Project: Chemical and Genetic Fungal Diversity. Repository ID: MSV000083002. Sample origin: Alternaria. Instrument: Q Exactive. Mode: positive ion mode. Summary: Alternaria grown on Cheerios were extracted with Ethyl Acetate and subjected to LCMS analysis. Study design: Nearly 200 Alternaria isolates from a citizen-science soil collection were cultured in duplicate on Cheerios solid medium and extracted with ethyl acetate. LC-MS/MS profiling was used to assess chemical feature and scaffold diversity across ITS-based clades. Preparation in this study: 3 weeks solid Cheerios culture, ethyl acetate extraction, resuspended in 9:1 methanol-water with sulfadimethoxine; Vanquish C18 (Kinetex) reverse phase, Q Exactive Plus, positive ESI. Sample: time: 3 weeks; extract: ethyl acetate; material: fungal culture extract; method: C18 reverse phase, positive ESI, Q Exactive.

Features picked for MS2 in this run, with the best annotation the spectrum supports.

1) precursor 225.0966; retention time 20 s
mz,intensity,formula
207.1367,6,
207.1011,16,
207.0658,9,
189.0909,9,
189.0755,56,C8H13O5+
184.0960,21,
183.1009,9,
183.0650,8,
171.0800,9,
165.0905,6,
165.0753,8,C6H13O5+
165.0544,8,
161.0959,12,
147.0648,28,C6H11O4+
145.0647,8,
141.0544,9,C7H9O3+
135.0438,70,C8H7O2+
133.0645,18,
129.0544,70,C6H9O3+
121.0645,6,
111.0439,33,C6H7O2+
103.0388,7,C4H7O3+
101.0598,7,C5H9O2+
99.0439,29,C5H7O2+
95.0854,9,C7H11+
93.0696,9,C7H9+
87.0439,12,C4H7O2+
85.0282,25,C4H5O2+
83.0490,40,C5H7O+
81.0697,6,C6H9+
81.0334,8,C5H5O+
71.0490,11,C4H7O+
69.0335,100,C4H5O+
61.0285,10,C2H5O2+
57.0337,11,C3H5O+
55.0545,8,C4H7+
Interpretation: Likely formula C8H16O7 ([M+H]+, ion C8H17O7+). (p = 0.97)

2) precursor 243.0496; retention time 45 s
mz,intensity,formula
243.0492,100,C10H11O7+ precursor
225.0386,11,C10H9O6+
220.0485,2,
207.0284,10,C10H7O5+
202.1074,1,
202.0380,1,
198.0475,2,
197.0440,30,C9H9O5+
193.1381,3,
181.0490,1,
180.0368,1,
179.0334,26,C9H7O4+
163.0385,3,C9H7O3+
161.0227,1,C9H5O3+
143.0941,1,
123.1165,2,
102.0911,3,
85.0645,1,
81.0696,1,
57.0700,1,
Interpretation: Likely formula C10H10O7 ([M+H]+, ion C10H11O7+). (p = 0.77)

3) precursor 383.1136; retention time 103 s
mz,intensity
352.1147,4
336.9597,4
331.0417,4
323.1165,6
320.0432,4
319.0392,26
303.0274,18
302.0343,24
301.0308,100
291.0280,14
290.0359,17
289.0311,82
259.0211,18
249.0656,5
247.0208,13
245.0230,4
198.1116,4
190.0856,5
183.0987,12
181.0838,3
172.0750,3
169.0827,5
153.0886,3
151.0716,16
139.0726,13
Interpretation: No annotation.

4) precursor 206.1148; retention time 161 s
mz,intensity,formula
191.1060,16,
190.0851,6,
180.1014,63,
167.1062,9,C10H15O2+
163.1112,14,
162.0907,22,
153.0543,5,
150.0909,22,C9H12NO+
149.0958,32,C10H13O+
149.0229,5,
148.0752,17,
145.1008,15,
143.9965,14,
135.0438,16,
134.0961,6,C9H12N+
131.0852,37,C10H11+
125.9859,5,
124.0731,6,C5H11NNaO+
122.0597,34,C7H8NO+
121.1009,16,C9H13+
121.0645,12,C8H9O+
120.0805,42,C8H10N+
108.0441,100,C6H6NO+
107.0853,11,C8H11+
105.0697,6,C8H9+
102.9700,6,
101.0595,67,C5H9O2+
94.0649,6,C6H8N+
93.0697,9,C7H9+
84.9595,23,
83.0489,18,C5H7O+
80.0493,19,C5H6N+
79.0540,7,C6H7+
71.0490,9,C4H7O+
59.0493,6,C3H7O+
55.0544,31,C4H7+
Interpretation: Composition C10H17NNaO2+; not identified further. This ion alone may not settle the call. (p = 0.93)

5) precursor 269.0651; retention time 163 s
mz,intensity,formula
269.0650,100,C12H13O7+ precursor
252.0579,2,
251.0544,24,C12H11O6+
247.0918,3,
246.0712,2,
245.0971,2,
236.0308,5,
234.0475,4,
233.0439,53,C12H9O5+
224.0629,2,
223.0597,24,C11H11O5+
209.1295,2,
206.0525,4,
205.0491,46,C11H9O4+
191.0334,2,
187.0386,2,C11H7O3+
177.0546,2,
161.0594,2,
136.0616,3,
121.1009,2,
115.0864,6,
95.0126,4,C5H3O2+
Interpretation: Likely formula C12H12O7 ([M+H]+, ion C12H13O7+). (p = 0.81)

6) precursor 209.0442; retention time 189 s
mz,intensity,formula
209.0441,100,C10H9O5+ precursor
196.0968,2,
191.1045,2,
191.0695,2,
191.0335,5,C10H7O4+
181.0492,3,C9H9O4+
177.0179,2,C9H5O4+
167.1061,2,
163.1113,2,
163.0386,16,C9H7O3+
153.0543,5,C8H9O3+
151.0385,2,C8H7O3+
149.0959,3,
149.0231,3,C8H5O3+
148.0752,2,
139.0389,1,C7H7O3+
137.0595,4,C8H9O2+
135.0438,6,C8H7O2+
131.0854,3,
125.0595,2,C7H9O2+
123.0438,3,C7H7O2+
123.0073,3,
121.1009,4,
120.0806,2,
111.0439,10,C6H7O2+
109.0646,2,C7H9O+
107.0854,1,
107.0489,4,C7H7O+
105.0333,3,C7H5O+
99.0075,24,C4H3O3+
95.0490,2,C6H7O+
93.0697,2,C7H9+
83.0126,3,C4H3O2+
79.0541,3,C6H7+
55.0181,2,C3H3O+
53.0024,1,C3HO+
Interpretation: Composition C10H9O5+; not identified further. (p = 0.96)

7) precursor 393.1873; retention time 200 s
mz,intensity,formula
393.1874,74,C19H30NaO7+ precursor
334.1697,12,
333.1663,100,C17H26NaO5+
312.1878,4,
311.1844,32,C17H27O5+
293.1740,10,C17H25O4+
163.1113,5,C11H15O+
111.0438,45,C6H7O2+
Interpretation: Likely formula C19H30O7 ([M+Na]+, ion C19H30NaO7+). (p = 0.98)

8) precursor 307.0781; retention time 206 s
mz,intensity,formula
307.0783,20,C13H16NaO7+ precursor
289.1431,3,
248.0606,4,
247.0571,66,C11H12NaO5+
226.0788,4,
225.0752,60,C11H13O5+
166.0574,5,
165.0542,100,C9H9O3+
95.0489,4,
Interpretation: Likely formula C13H16O7 ([M+Na]+, ion C13H16NaO7+). (p = 0.99)

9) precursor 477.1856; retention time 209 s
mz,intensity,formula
477.1862,45,C23H29N2O9+ precursor
460.1789,9,
459.1751,64,C23H27N2O8+
449.1905,22,C22H29N2O8+
432.1832,13,
431.1801,100,C22H27N2O7+
403.1855,6,C21H27N2O6+
389.1328,7,C19H21N2O7+
344.1481,8,C19H22NO5+
341.1843,5,C20H25N2O3+
326.1380,17,C19H20NO4+
316.1536,17,C18H22NO4+
298.1431,39,C18H20NO3+
293.0399,13,C12H9N2O7+
283.0555,27,C11H11N2O7+
279.1587,9,C16H23O4+
270.1483,11,C17H20NO2+
265.0450,38,C11H9N2O6+
261.1475,6,C16H21O3+
261.0753,9,C14H13O5+
239.0660,7,C10H11N2O5+
237.0502,19,C10H9N2O5+
219.0396,17,C10H7N2O4+
217.0858,7,C13H13O3+
199.1153,6,
198.1122,34,C10H16NO3+
193.0604,16,C9H9N2O3+
175.1114,7,C12H15O+
168.0288,14,C7H6NO4+
167.0448,17,C7H7N2O3+
152.0340,6,C7H6NO3+
147.1165,15,C11H15+
138.0183,9,C6H4NO3+
133.1010,8,C10H13+
124.0391,5,C6H6NO2+
105.0697,8,C8H9+
Interpretation: Likely formula C23H28N2O9 ([M+H]+, ion C23H29N2O9+). (p = 0.93)

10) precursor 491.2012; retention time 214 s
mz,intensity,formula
491.1999,58,C24H31N2O9+ precursor
474.1930,8,
473.1908,58,C24H29N2O8+
463.2061,33,C23H31N2O8+
455.1788,8,
450.1065,19,
446.1988,15,
445.1958,100,C23H29N2O7+
427.1851,13,C23H27N2O6+
403.1473,7,
399.1902,20,C22H27N2O5+
356.1026,22,C23H16O4+•
344.1481,10,C19H22NO5+
326.1379,21,C19H20NO4+
316.1535,22,C18H22NO4+
298.1431,57,C18H20NO3+
297.0713,23,C12H13N2O7+
279.0606,30,C12H11N2O6+
270.1485,18,C17H20NO2+
253.0812,10,C11H13N2O5+
251.0657,10,C11H11N2O5+
233.0555,7,C11H9N2O4+
196.0233,7,C8H6NO5+
195.0397,31,C8H7N2O4+
178.0128,11,
175.1113,9,C12H15O+
170.0445,9,C7H8NO4+
168.0288,35,C7H6NO4+
167.0446,12,C7H7N2O3+
152.0337,10,C7H6NO3+
150.0183,24,C7H4NO3+
147.1166,16,C11H15+
133.1010,9,C10H13+
124.0391,10,C6H6NO2+
105.0695,9,C8H9+
102.0549,8,C4H8NO2+
Interpretation: Likely formula C24H30N2O9 ([M+H]+, ion C24H31N2O9+). (p = 0.83)

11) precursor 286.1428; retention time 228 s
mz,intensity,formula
286.1435,83,C17H20NO3+ precursor
258.1483,6,C16H20NO2+
230.1533,7,C15H20NO+
165.0546,4,
152.1066,4,
145.1009,3,
140.0422,4,
139.0386,40,C7H7O3+
138.0183,100,C6H4NO3+
133.1009,13,C10H13+
131.0853,3,
113.0595,4,C6H9O2+
107.0853,8,C8H11+
105.0697,5,C8H9+
91.0540,3,
83.0490,9,C5H7O+
79.0541,5,C6H7+
Interpretation: Composition C17H20NO3+; not identified further. (p = 0.97)

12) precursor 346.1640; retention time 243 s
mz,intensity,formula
346.1640,100,C19H24NO5+ precursor
329.1548,1,
328.1536,6,C19H22NO4+
319.1723,1,
318.1693,7,C18H24NO4+
300.1588,1,C18H22NO3+
264.0860,3,C13H14NO5+
236.0911,3,C12H14NO4+
222.0757,3,C11H12NO4+
220.0963,4,C12H14NO3+
218.0805,1,C12H12NO3+
198.0756,1,C9H12NO4+
194.0809,1,C10H12NO3+
187.1477,1,C14H19+
183.0478,1,
182.0444,17,C8H8NO4+
180.0652,1,C9H10NO3+
170.0808,1,C8H12NO3+
164.0337,1,C8H6NO3+
163.1113,2,C11H15O+
159.1164,1,C12H15+
156.0654,1,C7H10NO3+
154.0495,5,C7H8NO3+
152.0702,1,C8H10NO2+
149.0958,2,C10H13O+
145.1009,2,C11H13+
140.0339,2,C6H6NO3+
136.0391,1,C7H6NO2+
135.1166,2,C10H15+
121.1010,1,C9H13+
112.0390,3,C5H6NO2+
109.0646,1,C7H9O+
107.0853,1,C8H11+
105.0697,2,C8H9+
93.0697,1,C7H9+
81.0697,2,C6H9+
Interpretation: Composition C19H24NO5+; not identified further. (p = 1.00)

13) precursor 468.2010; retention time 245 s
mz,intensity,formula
468.2001,100,C26H30NO7+ precursor
451.1934,6,
450.1899,35,C26H28NO6+
424.1715,5,
409.1464,3,
408.1431,21,C23H22NO6+
362.1376,4,C22H20NO4+
343.1043,4,C18H17NO6+•
315.0646,4,
304.0813,3,C15H14NO6+
302.0653,3,C15H12NO6+
287.0693,4,
278.0653,7,C13H12NO6+
262.0705,32,C13H12NO5+
244.0964,3,C14H14NO3+
234.0757,10,C12H12NO4+
233.1167,19,C14H17O3+
232.0595,6,C12H10NO4+
217.1218,12,C14H17O2+
216.0651,5,C12H10NO3+
199.1115,5,C14H15O+
192.0654,3,C10H10NO3+
189.1270,6,C13H17O+
188.0701,7,C11H10NO2+
173.0958,3,C12H13O+
171.1162,3,C13H15+
165.0543,14,C9H9O3+
147.1165,5,C11H15+
147.0437,5,C9H7O2+
146.0598,7,C9H8NO+
136.0755,14,C8H10NO+
133.1009,8,C10H13+
123.0437,5,C7H7O2+
119.0489,3,C8H7O+
105.0697,4,C8H9+
91.0540,3,C7H7+
Interpretation: Composition C26H30NO7+; not identified further. (p = 0.91)

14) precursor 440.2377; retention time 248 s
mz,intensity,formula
440.2377,15,C21H34N3O7+ precursor
309.1438,17,C15H21N2O5+
293.1853,21,C16H25N2O3+
281.1489,28,C14H21N2O4+
266.1937,10,
265.1905,100,C15H25N2O2+
263.1385,10,C14H19N2O3+
235.1436,6,C13H19N2O2+
220.1691,8,C14H22NO+
206.1171,6,C12H16NO2+
197.1281,18,C10H17N2O2+
Interpretation: Formula only (level 4): C21H33N3O7, [M+H]+.

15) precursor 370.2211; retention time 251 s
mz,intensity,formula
353.1952,4,
353.1502,3,
335.1479,5,
317.1378,3,
294.1773,12,
293.1740,100,C17H25O4+
275.1638,18,C17H23O3+
274.1425,3,
253.1214,5,C17H17O2+
226.0891,12,
209.1165,15,C12H17O3+
208.0788,3,
181.1220,6,C11H17O2+
180.0764,3,
165.0907,4,
163.1113,36,C11H15O+
161.0956,4,C11H13O+
147.1166,3,
145.1009,27,C11H13+
135.1166,13,C10H15+
133.1008,3,
129.0543,7,C6H9O3+
113.0596,3,
112.0471,3,
111.0438,81,C6H7O2+
105.0696,5,C8H9+
95.0489,9,C6H7O+
83.0489,3,
Interpretation: Likely formula C19H28O6 ([M+NH4]+, ion C19H32NO6+). (p = 1.00)

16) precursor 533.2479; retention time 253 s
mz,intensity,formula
533.2471,100,C27H37N2O9+ precursor
516.2407,16,
515.2377,83,C27H35N2O8+
505.2533,35,C26H37N2O8+
497.2277,12,C27H33N2O7+
488.2462,11,
487.2427,78,C26H35N2O7+
469.2321,16,C26H33N2O6+
441.2370,9,C25H33N2O5+
388.1743,15,C21H26NO6+
370.1638,30,C21H24NO5+
358.2005,23,C21H28NO4+
352.1531,9,C21H22NO4+
341.1928,9,
340.1897,82,C21H26NO3+
339.1171,9,C15H19N2O7+
336.1512,11,
335.1481,38,C18H23O6+
321.1072,21,C15H17N2O6+
312.1947,25,C20H26NO2+
303.0970,8,C15H15N2O5+
295.1281,9,C14H19N2O5+
293.1126,9,C14H17N2O5+
286.1432,13,C17H20NO3+
275.1021,9,C14H15N2O4+
210.0757,10,C10H12NO4+
209.0915,10,C10H13N2O3+
198.1123,14,C10H16NO3+
192.0651,53,C10H10NO3+
175.1114,8,C12H15O+
164.0702,17,C9H10NO2+
147.1165,15,C11H15+
133.1009,13,C10H13+
105.0698,9,C8H9+
86.0962,14,C5H12N+
72.0807,8,C4H10N+
Interpretation: Likely formula C27H36N2O9 ([M+H]+, ion C27H37N2O9+). (p = 0.79)

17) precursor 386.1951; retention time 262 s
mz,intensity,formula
386.1962,100,C22H28NO5+ precursor
368.1847,4,C22H26NO4+
359.2038,3,
358.2003,22,C21H28NO4+
344.1584,4,
341.1933,2,
340.1898,11,C21H26NO3+
304.1618,6,
303.1583,13,C18H23O4+
298.1424,2,C18H20NO3+
285.1479,3,C18H21O3+
247.1665,2,
245.1505,2,
238.0704,3,C11H12NO5+
235.0958,2,C13H15O4+
221.0630,3,
220.0600,38,C11H10NO4+
213.1268,2,C15H17O+
210.0756,5,C10H12NO4+
208.0965,2,C11H14NO3+
194.0809,11,C10H12NO3+
192.0649,14,C10H10NO3+
191.1063,2,C12H15O2+
191.0698,4,C11H11O3+
178.0495,5,C9H8NO3+
175.1114,5,C12H15O+
166.0860,5,C9H12NO2+
165.0542,2,C9H9O3+
147.1164,4,C11H15+
133.1009,4,C10H13+
105.0698,3,C8H9+
101.0596,2,C5H9O2+
100.0755,6,C5H10NO+
95.0490,11,C6H7O+
82.0650,4,C5H8N+
67.0543,2,C5H7+
Interpretation: Composition C22H28NO5+; not identified further. (p = 0.99)

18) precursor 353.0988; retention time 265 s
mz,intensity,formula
353.0986,61,C18H18NaO6+ precursor
317.0801,4,
310.1832,4,
275.1638,4,
243.0577,7,
242.0543,100,C12H11NaO4+•
241.0466,27,C12H10NaO4+
129.0544,3,
111.0438,4,C6H7O2+
Interpretation: Likely formula C18H18O6 ([M+Na]+, ion C18H18NaO6+). (p = 0.96)
